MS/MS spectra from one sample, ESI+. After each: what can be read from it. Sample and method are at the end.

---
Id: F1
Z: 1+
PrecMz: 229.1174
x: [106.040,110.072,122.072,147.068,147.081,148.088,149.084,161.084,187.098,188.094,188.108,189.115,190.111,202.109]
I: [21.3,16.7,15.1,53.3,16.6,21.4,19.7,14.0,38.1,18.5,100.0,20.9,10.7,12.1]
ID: No confident match or formula. Elutes at 6.7 min.

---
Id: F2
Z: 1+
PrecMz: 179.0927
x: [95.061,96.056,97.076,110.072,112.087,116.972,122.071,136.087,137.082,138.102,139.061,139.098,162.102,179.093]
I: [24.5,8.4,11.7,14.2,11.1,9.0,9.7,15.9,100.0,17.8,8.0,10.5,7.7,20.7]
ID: Ion formula C8H11N4O+; adduct and structure open. Confidence 0.96. Elutes at 7.0 min.
Peak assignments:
m/z 95.061 C5H7N2+ (loss of C3H4N2O)
m/z 96.056 C4H6N3+ (loss of C4H5NO)
m/z 97.076 C5H9N2+ (loss of C3H2N2O)
m/z 110.072 C5H8N3+ (loss of C3H3NO)
m/z 112.087 C5H10N3+ (loss of C3HNO)
m/z 122.071 C6H8N3+ (loss of C2H3NO)
m/z 136.087 C7H10N3+ (loss of HNCO)
m/z 137.082 C6H9N4+ (loss of C2H2O)
m/z 139.061 C5H7N4O+ (loss of C3H4)
m/z 179.093 C8H11N4O+ precursor

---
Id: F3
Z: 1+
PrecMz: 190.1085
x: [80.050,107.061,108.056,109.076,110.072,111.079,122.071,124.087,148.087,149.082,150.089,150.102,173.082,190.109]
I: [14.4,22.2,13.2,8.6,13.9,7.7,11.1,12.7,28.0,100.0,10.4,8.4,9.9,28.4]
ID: Ion formula C9H12N5+; adduct and structure open. Confidence 0.97. Elutes at 7.0 min.
Peak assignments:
m/z 80.050 C5H6N+
m/z 107.061 C6H7N2+ (loss of C3H5N3)
m/z 108.056 C5H6N3+ (loss of C4H6N2)
m/z 109.076 C6H9N2+ (loss of C3H3N3)
m/z 110.072 C5H8N3+ (loss of C4H4N2)
m/z 122.071 C6H8N3+ (loss of C3H4N2)
m/z 124.087 C6H10N3+ (loss of C3H2N2)
m/z 148.087 C8H10N3+ (loss of CH2N2)
m/z 149.082 C7H9N4+ (loss of C2H3N)
m/z 150.102 C8H12N3+ (loss of CN2)
m/z 173.082 C9H9N4+ (loss of NH3)
m/z 190.109 C9H12N5+ precursor

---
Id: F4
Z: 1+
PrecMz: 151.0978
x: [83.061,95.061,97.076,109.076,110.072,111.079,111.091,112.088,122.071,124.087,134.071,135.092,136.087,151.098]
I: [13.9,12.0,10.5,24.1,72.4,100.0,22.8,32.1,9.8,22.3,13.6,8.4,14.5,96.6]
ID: Ion formula C7H11N4+; adduct and structure open. Confidence 0.99. Elutes at 7.1 min.
Peak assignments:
m/z 83.061 C4H7N2+ (loss of C3H4N2)
m/z 95.061 C5H7N2+ (loss of C2H4N2)
m/z 97.076 C5H9N2+ (loss of C2H2N2)
m/z 109.076 C6H9N2+ (loss of CH2N2)
m/z 110.072 C5H8N3+ (loss of C2H3N)
m/z 111.091 C6H11N2+ (loss of CN2)
m/z 112.088 C5H10N3+ (loss of C2HN)
m/z 122.071 C6H8N3+ (loss of CH3N)
m/z 124.087 C6H10N3+ (loss of HCN)
m/z 134.071 C7H8N3+ (loss of NH3)
m/z 151.098 C7H11N4+ precursor

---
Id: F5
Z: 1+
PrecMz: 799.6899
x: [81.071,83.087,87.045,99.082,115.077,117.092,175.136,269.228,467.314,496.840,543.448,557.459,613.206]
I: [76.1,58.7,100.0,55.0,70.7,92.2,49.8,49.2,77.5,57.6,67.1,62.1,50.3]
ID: No confident match or formula. Elutes at 7.3 min.

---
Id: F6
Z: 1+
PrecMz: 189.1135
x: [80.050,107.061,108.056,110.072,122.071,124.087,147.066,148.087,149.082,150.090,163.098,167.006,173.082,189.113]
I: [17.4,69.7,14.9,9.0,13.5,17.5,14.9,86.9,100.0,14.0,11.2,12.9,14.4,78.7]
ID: Best ion formula, uncertain: C10H13N4+. Confidence 0.88. Elutes at 7.4 min.
Peak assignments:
m/z 80.050 C5H6N+
m/z 107.061 C6H7N2+ (loss of C4H6N2)
m/z 108.056 C5H6N3+ (loss of C5H7N)
m/z 110.072 C5H8N3+ (loss of C5H5N)
m/z 122.071 C6H8N3+ (loss of C4H5N)
m/z 124.087 C6H10N3+ (loss of C4H3N)
m/z 147.066 C7H7N4+ (loss of C3H6)
m/z 148.087 C8H10N3+ (loss of C2H3N)
m/z 149.082 C7H9N4+ (loss of C3H4)
m/z 150.090 C7H10N4+•
m/z 163.098 C8H11N4+ (loss of C2H2)
m/z 173.082 C9H9N4+ (loss of CH4)
m/z 189.113 C10H13N4+ precursor

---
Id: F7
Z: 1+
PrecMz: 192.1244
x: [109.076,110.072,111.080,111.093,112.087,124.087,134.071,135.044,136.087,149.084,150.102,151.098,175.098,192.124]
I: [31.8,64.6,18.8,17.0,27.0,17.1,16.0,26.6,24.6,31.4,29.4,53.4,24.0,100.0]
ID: Ion formula C9H14N5+; adduct and structure open. Confidence 0.96. Elutes at 7.4 min.
Peak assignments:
m/z 109.076 C6H9N2+ (loss of C3H5N3)
m/z 110.072 C5H8N3+ (loss of C4H6N2)
m/z 112.087 C5H10N3+ (loss of C4H4N2)
m/z 124.087 C6H10N3+ (loss of C3H4N2)
m/z 134.071 C7H8N3+ (loss of C2H6N2)
m/z 136.087 C7H10N3+ (loss of C2H4N2)
m/z 150.102 C8H12N3+ (loss of CH2N2)
m/z 151.098 C7H11N4+ (loss of C2H3N)
m/z 175.098 C9H11N4+ (loss of NH3)
m/z 192.124 C9H14N5+ precursor

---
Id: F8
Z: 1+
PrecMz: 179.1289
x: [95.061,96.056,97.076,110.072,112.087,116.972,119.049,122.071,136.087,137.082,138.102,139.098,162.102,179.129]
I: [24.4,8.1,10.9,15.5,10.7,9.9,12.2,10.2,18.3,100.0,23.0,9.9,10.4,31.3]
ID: Ion formula C9H15N4+; adduct and structure open. Confidence 0.99. Elutes at 7.4 min.
Peak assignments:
m/z 95.061 C5H7N2+ (loss of C4H8N2)
m/z 96.056 C4H6N3+ (loss of C5H9N)
m/z 97.076 C5H9N2+ (loss of C4H6N2)
m/z 110.072 C5H8N3+ (loss of C4H7N)
m/z 112.087 C5H10N3+ (loss of C4H5N)
m/z 122.071 C6H8N3+ (loss of C3H7N)
m/z 136.087 C7H10N3+ (loss of C2H5N)
m/z 137.082 C6H9N4+ (loss of C3H6)
m/z 138.102 C7H12N3+ (loss of C2H3N)
m/z 139.098 C6H11N4+ (loss of C3H4)
m/z 162.102 C9H12N3+ (loss of NH3)
m/z 179.129 C9H15N4+ precursor

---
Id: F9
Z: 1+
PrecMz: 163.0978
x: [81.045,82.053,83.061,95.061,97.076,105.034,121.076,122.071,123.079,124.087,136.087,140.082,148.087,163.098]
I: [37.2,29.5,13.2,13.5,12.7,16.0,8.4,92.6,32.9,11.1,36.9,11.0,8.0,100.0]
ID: Ion formula C8H11N4+; adduct and structure open. Confidence 1.00. Elutes at 7.6 min.
Peak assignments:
m/z 81.045 C4H5N2+ (loss of C4H6N2)
m/z 83.061 C4H7N2+ (loss of C4H4N2)
m/z 95.061 C5H7N2+ (loss of C3H4N2)
m/z 97.076 C5H9N2+ (loss of C3H2N2)
m/z 121.076 C7H9N2+ (loss of CH2N2)
m/z 122.071 C6H8N3+ (loss of C2H3N)
m/z 124.087 C6H10N3+ (loss of C2HN)
m/z 136.087 C7H10N3+ (loss of HCN)
m/z 163.098 C8H11N4+ precursor

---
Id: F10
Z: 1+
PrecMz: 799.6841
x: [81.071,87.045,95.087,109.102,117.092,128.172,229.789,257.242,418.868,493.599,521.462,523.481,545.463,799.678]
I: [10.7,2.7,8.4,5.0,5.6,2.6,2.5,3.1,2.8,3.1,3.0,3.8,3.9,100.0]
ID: Unknown. Elutes at 7.7 min.

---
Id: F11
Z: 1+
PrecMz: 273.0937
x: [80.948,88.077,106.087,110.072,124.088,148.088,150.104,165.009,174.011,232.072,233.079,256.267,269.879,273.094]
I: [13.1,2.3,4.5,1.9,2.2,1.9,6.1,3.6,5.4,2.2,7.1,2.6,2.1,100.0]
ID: Unassigned. Elutes at 7.7 min.

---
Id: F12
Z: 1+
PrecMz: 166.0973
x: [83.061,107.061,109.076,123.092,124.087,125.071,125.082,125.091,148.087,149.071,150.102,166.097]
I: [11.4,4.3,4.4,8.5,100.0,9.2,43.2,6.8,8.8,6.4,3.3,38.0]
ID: Ion formula C8H12N3O+; adduct and structure open. Confidence 0.99. Elutes at 7.7 min.
Peak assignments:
m/z 83.061 C4H7N2+ (loss of C4H5NO)
m/z 107.061 C6H7N2+ (loss of C2H5NO)
m/z 109.076 C6H9N2+ (loss of C2H3NO)
m/z 124.087 C6H10N3+ (loss of C2H2O)
m/z 125.071 C6H9N2O+ (loss of C2H3N)
m/z 148.087 C8H10N3+ (loss of H2O)
m/z 149.071 C8H9N2O+ (loss of NH3)
m/z 166.097 C8H12N3O+ precursor

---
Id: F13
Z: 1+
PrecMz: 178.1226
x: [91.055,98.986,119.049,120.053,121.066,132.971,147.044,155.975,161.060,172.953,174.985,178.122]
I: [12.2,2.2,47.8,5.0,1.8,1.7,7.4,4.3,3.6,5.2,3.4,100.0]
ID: Ion formula C11H16NO+; adduct and structure open. Confidence 1.00. Elutes at 8.7 min.
Peak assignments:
m/z 91.055 C7H7+ (loss of C4H9NO)
m/z 119.049 C8H7O+ (loss of C3H9N)
m/z 178.122 C11H16NO+ precursor

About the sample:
Organism listed for the study: Bike
MS platform: Q Exactive
Preparation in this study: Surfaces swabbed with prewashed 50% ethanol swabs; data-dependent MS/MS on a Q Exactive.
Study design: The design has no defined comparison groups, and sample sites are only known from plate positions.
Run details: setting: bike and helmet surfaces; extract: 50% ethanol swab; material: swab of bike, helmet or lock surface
Dataset: Wide MS Course Human Habitat Group 1
